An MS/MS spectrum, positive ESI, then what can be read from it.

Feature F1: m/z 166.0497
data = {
    91.0541: (287, "C7H7+ loss of CHNO3"),
    95.0490: (1394, "C6H7O+ loss of C2HNO2"),
    110.0599: (1305, "C6H8NO+ loss of C2O2"),
    119.0490: 1815,
    120.0524: 333,
    121.0280: (215, "C7H5O2+ loss of CH3NO"),
    121.0648: 297,
    123.0438: (3842, "C7H7O2+ loss of HNCO"),
    124.0471: 647,
    134.0599: 239,
    138.0547: (3833, "C7H8NO2+ loss of CO"),
    142.9666: 311,
    147.0439: 693,
    166.0497: (9999, "precursor")
}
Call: Ion formula C8H8NO3+; adduct and structure open. Retention 0.3 min.

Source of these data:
Organism or sample type: Mus musculus
Mass spectrometer: Q Exactive
Extract: methanol-water (1:1)
Material: adrenal gland
Method: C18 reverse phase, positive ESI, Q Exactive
Sex: female
Data set: ABX 3D Mouse Plates 17-21
